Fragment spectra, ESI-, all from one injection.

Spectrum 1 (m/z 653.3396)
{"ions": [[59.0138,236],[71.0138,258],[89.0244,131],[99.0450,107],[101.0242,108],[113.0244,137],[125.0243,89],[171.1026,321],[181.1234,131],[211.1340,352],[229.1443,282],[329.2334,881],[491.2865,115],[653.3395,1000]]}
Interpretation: C30H53O15-; most likely C30H54O15 as [M-H]-. No structure assigned. (p = 0.95). Collision energy 27.5.
Peak formulas, by exact mass: m/z 653.3395 precursor; m/z 491.2865 C24H43O10-; m/z 329.2334 C18H33O5-; m/z 229.1443 C12H21O4-; m/z 211.1340 C12H19O3-; m/z 181.1234 C11H17O2-; m/z 171.1026 C9H15O3-; m/z 125.0243 C6H5O3-; m/z 113.0244 C5H5O3-; m/z 101.0242 C4H5O3-; m/z 99.0450 C5H7O2-; m/z 89.0244 C3H5O3-; m/z 71.0138 C3H3O2-; m/z 59.0138 C2H3O2-

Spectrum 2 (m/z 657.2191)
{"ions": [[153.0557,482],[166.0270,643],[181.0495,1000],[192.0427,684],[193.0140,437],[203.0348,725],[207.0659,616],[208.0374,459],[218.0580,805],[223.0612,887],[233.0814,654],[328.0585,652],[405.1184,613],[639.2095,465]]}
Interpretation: C33H37O14-; most likely C33H38O14 as [M-H]-. No structure assigned. Likely class: Furanoid lignans. (p = 0.98). Collision energy 27.5.
Peak formulas, by exact mass: m/z 639.2095 C33H35O13- (H2O lost); m/z 405.1184 C20H21O9-; m/z 328.0585 C17H12O7-•; m/z 233.0814 C13H13O4-; m/z 223.0612 C11H11O5-; m/z 218.0580 C12H10O4-•; m/z 208.0374 C10H8O5-•; m/z 207.0659 C11H11O4-; m/z 203.0348 C11H7O4-; m/z 193.0140 C9H5O5-; m/z 192.0427 C10H8O4-•; m/z 181.0495 C9H9O4-; m/z 166.0270 C8H6O4-•; m/z 153.0557 C8H9O3-

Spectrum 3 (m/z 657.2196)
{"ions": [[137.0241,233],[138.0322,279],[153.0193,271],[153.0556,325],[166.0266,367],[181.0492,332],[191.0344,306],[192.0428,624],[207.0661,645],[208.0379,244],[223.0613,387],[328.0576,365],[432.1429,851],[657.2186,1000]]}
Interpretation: C33H37O14-; most likely C33H38O14 as [M-H]-. No structure assigned. Likely class: Furanoid lignans. (p = 0.99). Collision energy 27.5.
Peak formulas, by exact mass: m/z 657.2186 precursor; m/z 432.1429 C22H24O9-•; m/z 328.0576 C17H12O7-•; m/z 223.0613 C11H11O5-; m/z 208.0379 C10H8O5-•; m/z 207.0661 C11H11O4-; m/z 192.0428 C10H8O4-•; m/z 191.0344 C10H7O4-; m/z 166.0266 C8H6O4-•; m/z 153.0556 C8H9O3-; m/z 153.0193 C7H5O4-; m/z 138.0322 C7H6O3-•; m/z 137.0241 C7H5O3-

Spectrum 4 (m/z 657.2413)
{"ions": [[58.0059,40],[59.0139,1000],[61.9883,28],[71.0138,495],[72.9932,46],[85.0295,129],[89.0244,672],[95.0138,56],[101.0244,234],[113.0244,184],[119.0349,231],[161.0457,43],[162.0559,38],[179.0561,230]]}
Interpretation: Composition C30H41O16-; not identified further. (p = 0.95). Collision energy 27.5.
Peak formulas, by exact mass: m/z 179.0561 C6H11O6-; m/z 161.0457 C6H9O5-; m/z 119.0349 C4H7O4-; m/z 113.0244 C5H5O3-; m/z 101.0244 C4H5O3-; m/z 95.0138 C5H3O2-; m/z 89.0244 C3H5O3-; m/z 85.0295 C4H5O2-; m/z 72.9932 C2HO3-; m/z 71.0138 C3H3O2-; m/z 59.0139 C2H3O2-

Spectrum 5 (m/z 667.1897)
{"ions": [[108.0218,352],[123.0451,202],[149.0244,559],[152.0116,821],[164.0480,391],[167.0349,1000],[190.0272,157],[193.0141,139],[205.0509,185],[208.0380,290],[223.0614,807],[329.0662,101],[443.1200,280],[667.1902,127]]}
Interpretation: Composition C30H35O17-; not identified further. Likely class: Tannins. (p = 0.98). Collision energy 27.5.
Peak formulas, by exact mass: m/z 667.1902 precursor; m/z 443.1200 C19H23O12-; m/z 329.0662 C17H13O7-; m/z 223.0614 C11H11O5-; m/z 208.0380 C10H8O5-•; m/z 205.0509 C11H9O4-; m/z 193.0141 C9H5O5-; m/z 190.0272 C10H6O4-•; m/z 167.0349 C8H7O4-; m/z 164.0480 C9H8O3-•; m/z 152.0116 C7H4O4-•; m/z 149.0244 C8H5O3-; m/z 123.0451 C7H7O2-; m/z 108.0218 C6H4O2-•

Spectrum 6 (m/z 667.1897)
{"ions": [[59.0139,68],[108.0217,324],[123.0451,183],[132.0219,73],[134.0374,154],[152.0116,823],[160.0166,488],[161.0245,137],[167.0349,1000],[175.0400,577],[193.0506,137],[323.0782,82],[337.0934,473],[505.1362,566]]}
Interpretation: C30H35O17-; most likely C30H36O17 as [M-H]-. No structure assigned. Likely class: Tannins. (p = 0.98). Collision energy 27.5.
Candidates for C30H36O17 [M-H]-, with the chance of each: 0.20 COc1cc(C=CC(=O)OCC2OC(Oc3ccc(C(=O)OC4OC(CO)C(O)C(O)C4O)cc3OC)C(O)C(O)C2O)ccc1O (in silico); 0.80 something else
Peak formulas, by exact mass: m/z 505.1362 C24H25O12-; m/z 337.0934 C16H17O8-; m/z 193.0506 C10H9O4-; m/z 175.0400 C10H7O3-; m/z 167.0349 C8H7O4-; m/z 161.0245 C9H5O3-; m/z 152.0116 C7H4O4-•; m/z 134.0374 C8H6O2-•; m/z 123.0451 C7H7O2-; m/z 108.0217 C6H4O2-•; m/z 59.0139 C2H3O2-

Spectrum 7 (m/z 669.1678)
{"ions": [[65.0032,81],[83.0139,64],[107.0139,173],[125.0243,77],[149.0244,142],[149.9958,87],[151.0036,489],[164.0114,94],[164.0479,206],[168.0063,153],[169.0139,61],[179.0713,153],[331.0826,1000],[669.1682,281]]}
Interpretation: C29H33O18-; most likely C29H34O18 as [M-H]-. No structure assigned. (p = 0.99). Collision energy 27.5.
Peak formulas, by exact mass: m/z 669.1682 precursor; m/z 331.0826 C17H15O7-; m/z 179.0713 C10H11O3-; m/z 169.0139 C7H5O5-; m/z 168.0063 C7H4O5-•; m/z 164.0479 C9H8O3-•; m/z 149.0244 C8H5O3-; m/z 125.0243 C6H5O3-; m/z 83.0139 C4H3O2-; m/z 65.0032 C4HO-

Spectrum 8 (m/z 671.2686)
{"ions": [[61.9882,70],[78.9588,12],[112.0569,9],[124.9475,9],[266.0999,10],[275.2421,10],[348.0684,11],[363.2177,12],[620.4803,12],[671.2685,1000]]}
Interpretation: No confident match or formula. Collision energy 27.5.

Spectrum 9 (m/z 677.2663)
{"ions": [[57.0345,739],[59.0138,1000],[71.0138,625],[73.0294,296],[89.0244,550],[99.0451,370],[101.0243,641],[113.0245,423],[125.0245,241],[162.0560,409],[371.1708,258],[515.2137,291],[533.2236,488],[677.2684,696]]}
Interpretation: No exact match. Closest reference: a known compound, C=CC(C)(CCC=C(C)C(=O)OC)OC1OC(COC(=O)CC(C)(O)CC(=O)O)C(OC2OC(CO)C(O)C(O)C2O)C(O)C1O ([M-H]- 665.2662), shifted by +12.0000 (+C). So [M-H]- of C30H46O17. Treat the relationship as a lead only. Collision energy 27.5.
Peak formulas, by exact mass: m/z 677.2684 precursor; m/z 533.2236 C24H37O13-; m/z 125.0245 C6H5O3-; m/z 113.0245 C5H5O3-; m/z 101.0243 C4H5O3-; m/z 99.0451 C5H7O2-; m/z 89.0244 C3H5O3-; m/z 73.0294 C3H5O2-; m/z 71.0138 C3H3O2-; m/z 59.0138 C2H3O2-; m/z 57.0345 C3H5O-

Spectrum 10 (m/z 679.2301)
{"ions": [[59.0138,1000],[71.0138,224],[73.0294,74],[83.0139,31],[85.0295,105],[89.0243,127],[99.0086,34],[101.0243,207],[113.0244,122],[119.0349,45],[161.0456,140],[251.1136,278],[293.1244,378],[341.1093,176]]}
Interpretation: Best ion formula, uncertain: C25H43O21-. (p = 0.65). Collision energy 27.5.
Peak formulas, by exact mass: m/z 341.1093 C12H21O11-; m/z 293.1244 C12H21O8-; m/z 251.1136 C10H19O7-; m/z 161.0456 C6H9O5-; m/z 119.0349 C4H7O4-; m/z 113.0244 C5H5O3-; m/z 101.0243 C4H5O3-; m/z 89.0243 C3H5O3-; m/z 85.0295 C4H5O2-; m/z 73.0294 C3H5O2-; m/z 71.0138 C3H3O2-; m/z 59.0138 C2H3O2-

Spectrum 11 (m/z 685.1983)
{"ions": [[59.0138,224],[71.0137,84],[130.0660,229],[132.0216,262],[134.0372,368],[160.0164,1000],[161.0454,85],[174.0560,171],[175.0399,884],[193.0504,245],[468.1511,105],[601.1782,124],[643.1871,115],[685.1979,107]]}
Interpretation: C30H37O18-; most likely C30H38O18 as [M-H]-. No structure assigned. Likely class: Carboxylic acids and derivatives. (p = 0.96). Collision energy 27.5.
Peak formulas, by exact mass: m/z 685.1979 precursor; m/z 643.1871 C28H35O17- (C2H2O lost); m/z 601.1782 C26H33O16- (C4H4O2 lost); m/z 193.0504 C10H9O4-; m/z 175.0399 C10H7O3-; m/z 161.0454 C6H9O5-; m/z 134.0372 C8H6O2-•; m/z 71.0137 C3H3O2-; m/z 59.0138 C2H3O2-

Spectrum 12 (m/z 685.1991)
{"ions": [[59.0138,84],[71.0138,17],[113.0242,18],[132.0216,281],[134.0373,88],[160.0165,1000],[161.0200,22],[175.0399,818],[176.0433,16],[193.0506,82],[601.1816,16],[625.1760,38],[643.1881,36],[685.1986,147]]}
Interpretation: C30H37O18-; most likely C30H38O18 as [M-H]-. No structure assigned. Likely class: Carboxylic acids and derivatives. (p = 0.99). Collision energy 27.5.
Peak formulas, by exact mass: m/z 685.1986 precursor; m/z 193.0506 C10H9O4-; m/z 175.0399 C10H7O3-; m/z 59.0138 C2H3O2-

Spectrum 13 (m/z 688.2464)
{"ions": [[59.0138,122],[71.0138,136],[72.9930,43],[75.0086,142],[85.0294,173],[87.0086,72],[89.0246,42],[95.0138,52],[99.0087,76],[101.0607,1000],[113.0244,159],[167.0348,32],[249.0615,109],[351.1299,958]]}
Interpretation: Precursor ion composition C30H42NO17-; no structure assigned. Collision energy 27.5.
Peak formulas, by exact mass: m/z 351.1299 C14H23O10-; m/z 249.0615 C9H13O8-; m/z 113.0244 C5H5O3-; m/z 101.0607 C5H9O2-; m/z 99.0087 C4H3O3-; m/z 95.0138 C5H3O2-; m/z 89.0246 C3H5O3-; m/z 87.0086 C3H3O3-; m/z 85.0294 C4H5O2-; m/z 75.0086 C2H3O3-; m/z 72.9930 C2HO3-; m/z 71.0138 C3H3O2-; m/z 59.0138 C2H3O2-

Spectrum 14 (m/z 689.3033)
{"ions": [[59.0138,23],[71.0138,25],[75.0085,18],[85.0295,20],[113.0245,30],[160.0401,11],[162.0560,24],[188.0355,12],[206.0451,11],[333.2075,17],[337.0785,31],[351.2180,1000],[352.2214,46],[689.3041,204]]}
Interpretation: C32H49O16-; most likely C32H50O16 as [M-H]-. No structure assigned. Likely class: Prenol lipids. (p = 0.97). Collision energy 27.5.
Peak formulas, by exact mass: m/z 689.3041 precursor; m/z 351.2180 C20H31O5-

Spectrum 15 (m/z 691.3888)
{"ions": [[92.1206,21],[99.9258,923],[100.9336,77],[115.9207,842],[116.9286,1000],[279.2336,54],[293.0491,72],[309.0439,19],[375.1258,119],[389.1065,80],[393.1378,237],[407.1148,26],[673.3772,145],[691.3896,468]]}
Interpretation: Unassigned. Collision energy 27.5.

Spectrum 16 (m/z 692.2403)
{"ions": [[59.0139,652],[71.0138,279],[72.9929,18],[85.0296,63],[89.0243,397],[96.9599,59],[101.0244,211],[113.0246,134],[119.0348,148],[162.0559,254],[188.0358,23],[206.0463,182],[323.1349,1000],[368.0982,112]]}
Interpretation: Level 4: C29H42NO18-. Collision energy 27.5.
Peak formulas, by exact mass: m/z 368.0982 C16H18NO9-; m/z 323.1349 C13H23O9-; m/z 206.0463 C10H8NO4-; m/z 162.0559 C9H8NO2-; m/z 119.0348 C4H7O4-; m/z 113.0246 C5H5O3-; m/z 101.0244 C4H5O3-; m/z 89.0243 C3H5O3-; m/z 85.0296 C4H5O2-; m/z 71.0138 C3H3O2-; m/z 59.0139 C2H3O2-

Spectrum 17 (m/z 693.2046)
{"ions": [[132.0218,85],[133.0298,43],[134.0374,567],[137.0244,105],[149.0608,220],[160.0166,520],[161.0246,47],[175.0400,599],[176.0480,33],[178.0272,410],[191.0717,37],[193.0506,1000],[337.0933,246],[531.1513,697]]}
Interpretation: Tentative: helonioside A (C32H38O17, [M-H]-), COc1cc(C=CC(=O)OCC2OC(CO)(OC3OC(CO)C(O)C(O)C3O)C(OC(=O)C=Cc3ccc(O)c(OC)c3)C2O)ccc1O, or a close isomer. (Phenylpropanoids and polyketides / Cinnamic acids and derivatives). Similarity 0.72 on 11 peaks. Collision energy 27.5.
Peak formulas, by exact mass: m/z 337.0933 C16H17O8-; m/z 193.0506 C10H9O4-; m/z 178.0272 C9H6O4-•; m/z 175.0400 C10H7O3-; m/z 161.0246 C9H5O3-; m/z 149.0608 C9H9O2-; m/z 134.0374 C8H6O2-•

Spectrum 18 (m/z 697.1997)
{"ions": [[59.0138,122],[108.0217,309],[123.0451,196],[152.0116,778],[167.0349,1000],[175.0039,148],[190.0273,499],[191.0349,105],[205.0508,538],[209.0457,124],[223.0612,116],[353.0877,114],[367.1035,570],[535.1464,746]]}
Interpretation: C31H37O18-; most likely C31H38O18 as [M-H]-. No structure assigned. Likely class: Tannins. (p = 0.97). Collision energy 27.5.
Peak formulas, by exact mass: m/z 535.1464 C25H27O13-; m/z 367.1035 C17H19O9-; m/z 353.0877 C16H17O9-; m/z 223.0612 C11H11O5-; m/z 209.0457 C10H9O5-; m/z 205.0508 C11H9O4-; m/z 191.0349 C10H7O4-; m/z 190.0273 C10H6O4-•; m/z 167.0349 C8H7O4-; m/z 152.0116 C7H4O4-•; m/z 123.0451 C7H7O2-; m/z 108.0217 C6H4O2-•; m/z 59.0138 C2H3O2-

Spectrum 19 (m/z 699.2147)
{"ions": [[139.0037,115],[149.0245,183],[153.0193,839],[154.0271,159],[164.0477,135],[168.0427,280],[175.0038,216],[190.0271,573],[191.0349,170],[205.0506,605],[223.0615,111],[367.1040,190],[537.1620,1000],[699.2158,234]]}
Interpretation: C31H39O18-; most likely C31H40O18 as [M-H]-. No structure assigned. (p = 0.75). Collision energy 27.5.
Peak formulas, by exact mass: m/z 699.2158 precursor; m/z 537.1620 C25H29O13-; m/z 367.1040 C17H19O9-; m/z 223.0615 C11H11O5-; m/z 205.0506 C11H9O4-; m/z 191.0349 C10H7O4-; m/z 190.0271 C10H6O4-•; m/z 168.0427 C8H8O4-•; m/z 164.0477 C9H8O3-•; m/z 154.0271 C7H6O4-•; m/z 153.0193 C7H5O4-; m/z 149.0245 C8H5O3-

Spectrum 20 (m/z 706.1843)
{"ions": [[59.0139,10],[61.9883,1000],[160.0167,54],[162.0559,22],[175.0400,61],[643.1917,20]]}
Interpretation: Unassigned. Collision energy 27.5.

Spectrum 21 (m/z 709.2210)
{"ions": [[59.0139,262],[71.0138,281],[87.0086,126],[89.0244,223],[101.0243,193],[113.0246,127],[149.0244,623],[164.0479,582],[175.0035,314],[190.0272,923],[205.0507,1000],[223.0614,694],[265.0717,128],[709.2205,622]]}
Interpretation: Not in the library, but it fragments like Sibiricose A1 (COc1cc(C=CC(=O)OCC2OC(OC3(CO)OC(CO)C(O)C3O)C(O)C(O)C2O)cc(OC)c1O) offset by +162.0528 = +C6H10O5. Ion C29H41O20-, neutral C29H42O20. The link is tentative. Collision energy 27.5.
Peak formulas, by exact mass: m/z 709.2205 precursor; m/z 265.0717 C13H13O6-; m/z 223.0614 C11H11O5-; m/z 205.0507 C11H9O4-; m/z 190.0272 C10H6O4-•; m/z 164.0479 C9H8O3-•; m/z 149.0244 C8H5O3-; m/z 113.0246 C5H5O3-; m/z 101.0243 C4H5O3-; m/z 89.0244 C3H5O3-; m/z 87.0086 C3H3O3-; m/z 71.0138 C3H3O2-; m/z 59.0139 C2H3O2-

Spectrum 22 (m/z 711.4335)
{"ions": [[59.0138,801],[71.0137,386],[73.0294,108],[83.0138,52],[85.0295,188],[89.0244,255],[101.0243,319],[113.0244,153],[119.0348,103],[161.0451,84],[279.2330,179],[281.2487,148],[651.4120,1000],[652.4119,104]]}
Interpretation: Composition C38H63O12-; not identified further. (p = 0.95). Collision energy 27.5.
Peak formulas, by exact mass: m/z 651.4120 C36H59O10- (C2H4O2 lost); m/z 281.2487 C18H33O2-; m/z 279.2330 C18H31O2-; m/z 161.0451 C6H9O5-; m/z 119.0348 C4H7O4-; m/z 113.0244 C5H5O3-; m/z 101.0243 C4H5O3-; m/z 89.0244 C3H5O3-; m/z 85.0295 C4H5O2-; m/z 83.0138 C4H3O2-; m/z 73.0294 C3H5O2-; m/z 71.0137 C3H3O2-; m/z 59.0138 C2H3O2-

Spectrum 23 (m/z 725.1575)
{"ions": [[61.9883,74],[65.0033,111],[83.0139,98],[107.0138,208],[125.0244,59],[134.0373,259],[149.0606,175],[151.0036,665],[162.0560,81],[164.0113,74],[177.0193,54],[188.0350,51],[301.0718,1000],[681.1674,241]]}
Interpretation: C31H33O20-; most likely C31H34O20 as [M-H]-. No structure assigned. Likely class: Flavonoids. (p = 0.94). Collision energy 27.5.
Candidates for C31H34O20 [M-H]-, with the chance of each: 0.10 COc1cc(C2CC(=O)c3c(O)cc(OC4OC(COC(=O)CC(=O)O)C(O)C(O)C4OC4OC(C(=O)O)C(O)C(O)C4O)cc3O2)ccc1O (in silico); 0.90 something else
Peak formulas, by exact mass: m/z 681.1674 C30H33O18- (CO2 lost); m/z 301.0718 C16H13O6-; m/z 177.0193 C9H5O4-; m/z 149.0606 C9H9O2-; m/z 134.0373 C8H6O2-•; m/z 125.0244 C6H5O3-; m/z 83.0139 C4H3O2-; m/z 65.0033 C4HO-

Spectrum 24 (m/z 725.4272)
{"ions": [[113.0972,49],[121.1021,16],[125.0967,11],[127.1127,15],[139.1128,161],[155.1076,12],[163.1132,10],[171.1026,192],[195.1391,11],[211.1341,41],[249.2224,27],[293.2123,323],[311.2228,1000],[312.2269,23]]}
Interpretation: Best formula C42H62O10 as [M-H]-; not identified further. Collision energy 27.5.
Peak formulas, by exact mass: m/z 311.2228 C18H31O4-; m/z 293.2123 C18H29O3-; m/z 211.1341 C12H19O3-; m/z 171.1026 C9H15O3-; m/z 139.1128 C9H15O-; m/z 113.0972 C7H13O-

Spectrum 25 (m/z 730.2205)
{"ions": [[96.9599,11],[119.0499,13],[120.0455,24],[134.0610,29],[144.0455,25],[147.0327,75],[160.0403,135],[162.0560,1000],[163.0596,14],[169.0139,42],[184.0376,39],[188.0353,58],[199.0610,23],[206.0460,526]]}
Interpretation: Best formula C31H41NO19 as [M-H]-; not identified further. Collision energy 27.5.
Peak formulas, by exact mass: m/z 206.0460 C10H8NO4-; m/z 188.0353 C10H6NO3-; m/z 169.0139 C7H5O5-; m/z 162.0560 C9H8NO2-; m/z 160.0403 C9H6NO2-

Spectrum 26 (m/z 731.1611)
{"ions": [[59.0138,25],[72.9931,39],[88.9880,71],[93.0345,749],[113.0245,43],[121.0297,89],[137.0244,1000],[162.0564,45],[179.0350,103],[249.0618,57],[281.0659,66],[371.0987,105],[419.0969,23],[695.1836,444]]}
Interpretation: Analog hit: Tenuifoliside A | COc1cc(C=CC(=O)OC2C(O)C(CO)OC2(CO)OC2OC(COC(=O)c3ccc(O)cc3)C(O)C(O)C2O)cc(OC)c1OC | [M+Cl]- | delta +13.9793 | +O -H2. That gives C31H36O18 ([M+Cl]-). Treat the relationship as a lead only. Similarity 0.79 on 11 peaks. Collision energy 27.5.
Peak formulas, by exact mass: m/z 695.1836 C31H35O18- (HCl lost); m/z 281.0659 C13H13O7-; m/z 179.0350 C9H7O4-; m/z 137.0244 C7H5O3-; m/z 121.0297 C7H5O2-; m/z 113.0245 C5H5O3-; m/z 93.0345 C6H5O-; m/z 72.9931 C2HO3-; m/z 59.0138 C2H3O2-

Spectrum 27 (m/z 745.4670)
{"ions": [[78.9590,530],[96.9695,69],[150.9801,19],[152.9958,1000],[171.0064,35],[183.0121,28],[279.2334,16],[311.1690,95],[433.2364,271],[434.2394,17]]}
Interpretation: Unknown. Collision energy 27.5.

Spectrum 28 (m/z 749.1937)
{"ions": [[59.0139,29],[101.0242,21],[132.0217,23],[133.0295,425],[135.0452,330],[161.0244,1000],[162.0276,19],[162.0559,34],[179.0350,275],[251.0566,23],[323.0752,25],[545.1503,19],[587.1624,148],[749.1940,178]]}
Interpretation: C34H37O19-; most likely C34H38O19 as [M-H]-. No structure assigned. (p = 0.96). Collision energy 27.5.
Peak formulas, by exact mass: m/z 749.1940 precursor; m/z 587.1624 C25H31O16-; m/z 179.0350 C9H7O4-; m/z 161.0244 C9H5O3-; m/z 135.0452 C8H7O2-; m/z 133.0295 C8H5O2-

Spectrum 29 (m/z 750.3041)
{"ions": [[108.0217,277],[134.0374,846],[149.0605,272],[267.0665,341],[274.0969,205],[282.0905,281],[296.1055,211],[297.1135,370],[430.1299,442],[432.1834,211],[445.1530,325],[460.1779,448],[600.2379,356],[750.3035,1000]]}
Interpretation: No annotation. Collision energy 27.5.

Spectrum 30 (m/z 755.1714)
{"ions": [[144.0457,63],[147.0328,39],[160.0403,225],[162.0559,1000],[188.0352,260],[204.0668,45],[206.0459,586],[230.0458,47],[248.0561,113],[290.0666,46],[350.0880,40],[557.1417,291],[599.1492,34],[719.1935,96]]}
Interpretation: Unknown. Collision energy 27.5.

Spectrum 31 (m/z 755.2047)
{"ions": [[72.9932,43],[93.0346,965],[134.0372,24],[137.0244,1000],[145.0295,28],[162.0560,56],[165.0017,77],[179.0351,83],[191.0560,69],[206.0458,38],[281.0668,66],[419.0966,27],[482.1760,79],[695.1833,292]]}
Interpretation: Composition C33H39O20-; not identified further. (p = 0.92). Collision energy 27.5.
Peak formulas, by exact mass: m/z 695.1833 C31H35O18- (C2H4O2 lost); m/z 281.0668 C13H13O7-; m/z 191.0560 C7H11O6-; m/z 179.0351 C9H7O4-; m/z 137.0244 C7H5O3-; m/z 93.0346 C6H5O-; m/z 72.9932 C2HO3-

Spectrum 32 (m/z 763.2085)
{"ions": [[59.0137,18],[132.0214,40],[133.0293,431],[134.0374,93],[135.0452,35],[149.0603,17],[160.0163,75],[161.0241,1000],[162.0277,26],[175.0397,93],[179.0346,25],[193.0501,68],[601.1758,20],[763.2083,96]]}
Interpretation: C35H39O19-; most likely C35H40O19 as [M-H]-. No structure assigned. Likely class: Carboxylic acids and derivatives. (p = 0.98). Collision energy 27.5.
Peak formulas, by exact mass: m/z 763.2083 precursor; m/z 193.0501 C10H9O4-; m/z 175.0397 C10H7O3-; m/z 161.0241 C9H5O3-; m/z 133.0293 C8H5O2-

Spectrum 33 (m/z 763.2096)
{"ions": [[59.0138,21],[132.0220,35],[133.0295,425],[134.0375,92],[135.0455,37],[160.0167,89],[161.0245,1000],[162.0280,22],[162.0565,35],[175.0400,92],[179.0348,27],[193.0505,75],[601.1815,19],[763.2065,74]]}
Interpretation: C35H39O19-; most likely C35H40O19 as [M-H]-. No structure assigned. Likely class: Carboxylic acids and derivatives. (p = 0.98). Collision energy 27.5.
Peak formulas, by exact mass: m/z 763.2065 precursor; m/z 193.0505 C10H9O4-; m/z 175.0400 C10H7O3-; m/z 161.0245 C9H5O3-; m/z 133.0295 C8H5O2-

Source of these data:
Study organism: Zea mays
Acquired on: Q Exactive
Data set: Reference metabolome of Zea mays, several tissues, redundant spectra removed
